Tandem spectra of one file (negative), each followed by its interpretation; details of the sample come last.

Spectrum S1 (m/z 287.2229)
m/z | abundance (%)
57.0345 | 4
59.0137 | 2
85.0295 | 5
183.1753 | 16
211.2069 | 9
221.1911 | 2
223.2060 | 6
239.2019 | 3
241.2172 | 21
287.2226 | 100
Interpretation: The ion is C16H31O4-. Likely class: Fatty Acyls. (p = 1.00). CE 27.5.
Peak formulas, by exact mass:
287.2226: precursor
241.2172: C15H29O2-
239.2019: C15H27O2-
221.1911: C15H25O-
211.2069: C14H27O-
183.1753: C12H23O-
85.0295: C4H5O2-
59.0137: C2H3O2-
57.0345: C3H5O-

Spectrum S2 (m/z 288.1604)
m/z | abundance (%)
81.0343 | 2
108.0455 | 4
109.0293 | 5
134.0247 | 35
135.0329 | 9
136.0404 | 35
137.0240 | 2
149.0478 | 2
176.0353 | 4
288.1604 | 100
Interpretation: Ion C17H22NO3-, likely [M-H]- of C17H23NO3; structure open. (p = 0.97). CE 27.5.
Peak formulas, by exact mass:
288.1604: precursor
176.0353: C9H6NO3-
137.0240: C7H5O3-
136.0404: C7H6NO2-
135.0329: C7H5NO2-•
134.0247: C7H4NO2-
109.0293: C6H5O2-
108.0455: C6H6NO-
81.0343: C5H5O-

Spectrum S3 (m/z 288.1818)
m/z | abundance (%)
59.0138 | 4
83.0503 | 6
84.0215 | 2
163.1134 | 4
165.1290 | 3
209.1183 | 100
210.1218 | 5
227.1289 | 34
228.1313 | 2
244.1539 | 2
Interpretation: Tentative composition C14H26NO5-. (p = 0.70). CE 27.5.
Peak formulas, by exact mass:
227.1289: C12H19O4-
209.1183: C12H17O3-
163.1134: C11H15O-
83.0503: C5H7O-

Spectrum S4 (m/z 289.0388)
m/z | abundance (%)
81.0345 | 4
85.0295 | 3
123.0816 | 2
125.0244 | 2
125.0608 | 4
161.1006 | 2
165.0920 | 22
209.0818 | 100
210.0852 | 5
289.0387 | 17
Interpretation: Ion C11H13O7S-, likely [M-H]- of C11H14O7S; structure open. (p = 0.95). CE 27.5.
Peak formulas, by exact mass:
289.0387: precursor
209.0818: C11H13O4-
165.0920: C10H13O2-
81.0345: C5H5O-

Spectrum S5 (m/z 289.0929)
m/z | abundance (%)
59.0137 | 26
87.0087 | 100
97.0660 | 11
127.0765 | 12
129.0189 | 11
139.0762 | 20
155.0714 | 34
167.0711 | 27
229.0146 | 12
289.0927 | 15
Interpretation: Ion C12H17O8-, likely [M-H]- of C12H18O8; structure open. (p = 0.80). CE 27.5.
Peak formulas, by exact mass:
289.0927: precursor
167.0711: C9H11O3-
155.0714: C8H11O3-
139.0762: C8H11O2-
129.0189: C5H5O4-
127.0765: C7H11O2-
97.0660: C6H9O-
87.0087: C3H3O3-
59.0137: C2H3O2-

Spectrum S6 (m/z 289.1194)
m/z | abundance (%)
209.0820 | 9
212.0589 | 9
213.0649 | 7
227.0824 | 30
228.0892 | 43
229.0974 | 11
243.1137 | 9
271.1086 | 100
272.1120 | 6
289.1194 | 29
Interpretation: The ion is C15H17N2O4-. (p = 0.95). CE 27.5.
Peak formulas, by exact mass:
289.1194: precursor
271.1086: C15H15N2O3-
243.1137: C14H15N2O2-
227.0824: C13H11N2O2-
209.0820: C11H13O4-

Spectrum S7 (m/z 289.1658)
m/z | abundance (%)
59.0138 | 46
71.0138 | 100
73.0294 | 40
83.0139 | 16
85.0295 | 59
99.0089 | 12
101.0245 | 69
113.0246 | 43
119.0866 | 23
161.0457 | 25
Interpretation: Ion C14H25O6-, likely [M-H]- of C14H26O6; structure open. (p = 0.92). CE 27.5.
Peak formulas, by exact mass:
161.0457: C6H9O5-
119.0866: C9H11-
113.0246: C5H5O3-
101.0245: C4H5O3-
99.0089: C4H3O3-
85.0295: C4H5O2-
83.0139: C4H3O2-
73.0294: C3H5O2-
71.0138: C3H3O2-
59.0138: C2H3O2-

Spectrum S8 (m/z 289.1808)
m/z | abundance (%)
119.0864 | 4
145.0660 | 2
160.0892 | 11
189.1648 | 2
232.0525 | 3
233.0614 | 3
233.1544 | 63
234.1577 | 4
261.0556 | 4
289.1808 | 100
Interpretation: The ion is C18H25O3-. (p = 1.00). CE 27.5.
Peak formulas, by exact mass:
289.1808: precursor
233.1544: C15H21O2-
160.0892: C11H12O-•
119.0864: C9H11-

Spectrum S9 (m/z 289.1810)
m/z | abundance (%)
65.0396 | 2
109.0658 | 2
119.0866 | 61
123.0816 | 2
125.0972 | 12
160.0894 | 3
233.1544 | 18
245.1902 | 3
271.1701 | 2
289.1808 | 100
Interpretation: The ion is C18H25O3-. Likely class: Fatty Acyls. (p = 1.00). CE 27.5.
Peak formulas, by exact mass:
289.1808: precursor
233.1544: C15H21O2-
125.0972: C8H13O-
119.0866: C9H11-

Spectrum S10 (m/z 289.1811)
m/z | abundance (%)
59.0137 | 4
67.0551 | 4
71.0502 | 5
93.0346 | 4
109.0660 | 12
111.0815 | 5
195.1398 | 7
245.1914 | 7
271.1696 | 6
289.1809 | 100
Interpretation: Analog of FA 18:4;O; mass difference -2.0157, -H2. So [M-H]- of C18H26O3. Treat the relationship as a lead only. CE 27.5.
Peak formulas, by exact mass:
289.1809: precursor
245.1914: C17H25O-
195.1398: C12H19O2-
111.0815: C7H11O-
109.0660: C7H9O-
93.0346: C6H5O-
59.0137: C2H3O2-

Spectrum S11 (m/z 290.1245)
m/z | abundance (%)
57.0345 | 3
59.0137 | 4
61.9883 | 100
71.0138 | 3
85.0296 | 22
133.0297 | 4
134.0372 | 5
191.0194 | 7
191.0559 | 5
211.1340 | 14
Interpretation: Tentative composition C12H20NO7-. (p = 0.87). CE 27.5.
Peak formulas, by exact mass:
191.0559: C7H11O6-
191.0194: C6H7O7-
133.0297: C8H5O2-
85.0296: C4H5O2-
59.0137: C2H3O2-

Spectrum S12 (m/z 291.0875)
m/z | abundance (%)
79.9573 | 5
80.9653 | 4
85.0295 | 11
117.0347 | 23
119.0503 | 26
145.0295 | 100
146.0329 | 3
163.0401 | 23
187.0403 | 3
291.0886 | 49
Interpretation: Ion C15H15O6-, likely [M-H]- of C15H16O6; structure open. Likely class: Cinnamic acids and derivatives. (p = 0.95). CE 27.5.
Peak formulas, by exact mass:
291.0886: precursor
163.0401: C9H7O3-
145.0295: C9H5O2-
119.0503: C8H7O-
117.0347: C8H5O-
85.0295: C4H5O2-

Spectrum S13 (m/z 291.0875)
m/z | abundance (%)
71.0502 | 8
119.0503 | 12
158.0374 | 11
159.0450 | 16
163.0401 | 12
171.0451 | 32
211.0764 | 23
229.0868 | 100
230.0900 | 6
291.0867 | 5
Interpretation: Ion C15H15O6-, likely [M-H]- of C15H16O6; structure open. (p = 0.92). CE 27.5.
Peak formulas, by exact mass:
291.0867: precursor
229.0868: C14H13O3-
211.0764: C14H11O2-
171.0451: C11H7O2-
163.0401: C9H7O3-
159.0450: C10H7O2-
158.0374: C10H6O2-•
119.0503: C8H7O-
71.0502: C4H7O-

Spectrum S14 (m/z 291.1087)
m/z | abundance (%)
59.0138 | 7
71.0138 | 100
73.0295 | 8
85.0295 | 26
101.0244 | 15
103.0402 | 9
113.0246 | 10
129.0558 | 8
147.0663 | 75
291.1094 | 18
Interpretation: Ion C12H19O8-, likely [M-H]- of C12H20O8; structure open. (p = 0.98). CE 27.5.
Peak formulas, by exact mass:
291.1094: precursor
147.0663: C6H11O4-
129.0558: C6H9O3-
113.0246: C5H5O3-
103.0402: C4H7O3-
101.0244: C4H5O3-
85.0295: C4H5O2-
73.0295: C3H5O2-
71.0138: C3H3O2-
59.0138: C2H3O2-

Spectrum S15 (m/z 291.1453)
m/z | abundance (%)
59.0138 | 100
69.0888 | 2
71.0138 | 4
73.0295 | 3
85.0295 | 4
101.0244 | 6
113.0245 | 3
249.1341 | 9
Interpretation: The ion is C13H23O7-. Likely class: Fatty Acyls. (p = 1.00). CE 27.5.
Peak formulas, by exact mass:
249.1341: C11H21O6-
101.0244: C4H5O3-
71.0138: C3H3O2-
59.0138: C2H3O2-

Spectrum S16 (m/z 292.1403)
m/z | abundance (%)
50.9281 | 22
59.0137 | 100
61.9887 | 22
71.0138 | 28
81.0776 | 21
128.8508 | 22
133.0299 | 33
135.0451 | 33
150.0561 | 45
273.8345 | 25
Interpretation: The ion is C12H22NO7-. (p = 0.91). CE 27.5.
Peak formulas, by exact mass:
150.0561: C8H8NO2-
135.0451: C8H7O2-
133.0299: C8H5O2-
71.0138: C3H3O2-
59.0137: C2H3O2-

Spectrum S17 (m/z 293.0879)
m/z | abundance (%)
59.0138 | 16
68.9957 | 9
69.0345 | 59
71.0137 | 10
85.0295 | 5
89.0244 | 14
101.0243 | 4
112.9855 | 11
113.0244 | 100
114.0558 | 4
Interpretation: The ion is C11H17O9-. (p = 0.99). CE 27.5.
Peak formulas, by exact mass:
113.0244: C5H5O3-
101.0243: C4H5O3-
89.0244: C3H5O3-
85.0295: C4H5O2-
71.0137: C3H3O2-
69.0345: C4H5O-
59.0138: C2H3O2-

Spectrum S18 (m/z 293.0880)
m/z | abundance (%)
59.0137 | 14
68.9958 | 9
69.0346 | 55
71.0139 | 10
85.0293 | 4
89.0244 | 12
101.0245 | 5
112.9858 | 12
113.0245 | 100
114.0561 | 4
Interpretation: The ion is C11H17O9-. (p = 0.99). CE 27.5.
Peak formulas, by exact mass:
113.0245: C5H5O3-
101.0245: C4H5O3-
89.0244: C3H5O3-
71.0139: C3H3O2-
69.0346: C4H5O-
59.0137: C2H3O2-

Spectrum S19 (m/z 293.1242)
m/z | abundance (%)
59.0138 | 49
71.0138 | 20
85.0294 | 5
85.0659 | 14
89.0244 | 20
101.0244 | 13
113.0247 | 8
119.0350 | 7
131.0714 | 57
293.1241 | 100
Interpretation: Ion C12H21O8-, likely [M-H]- of C12H22O8; structure open. (p = 0.99). CE 27.5.
Peak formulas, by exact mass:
293.1241: precursor
131.0714: C6H11O3-
119.0350: C4H7O4-
113.0247: C5H5O3-
101.0244: C4H5O3-
89.0244: C3H5O3-
85.0659: C5H9O-
85.0294: C4H5O2-
71.0138: C3H3O2-
59.0138: C2H3O2-

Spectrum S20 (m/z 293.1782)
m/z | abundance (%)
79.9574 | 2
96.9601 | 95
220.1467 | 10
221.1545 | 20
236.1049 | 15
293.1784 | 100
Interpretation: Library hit: Myristyl sulfate; C14H30O4S; [M-H]-; CCCCCCCCCCCCCCOS(=O)(=O)O. Branching and double-bond position are not determined by this spectrum. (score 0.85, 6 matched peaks). CE 27.5.
Peak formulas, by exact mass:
293.1784: precursor
221.1545: C14H21O2-
96.9601: HO4S-

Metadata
Source given for the study: Rostellularia procumbens
MS platform: Q Exactive
Title: Reference metabolome of Rostellularia procumbens, several tissues, redundant spectra removed
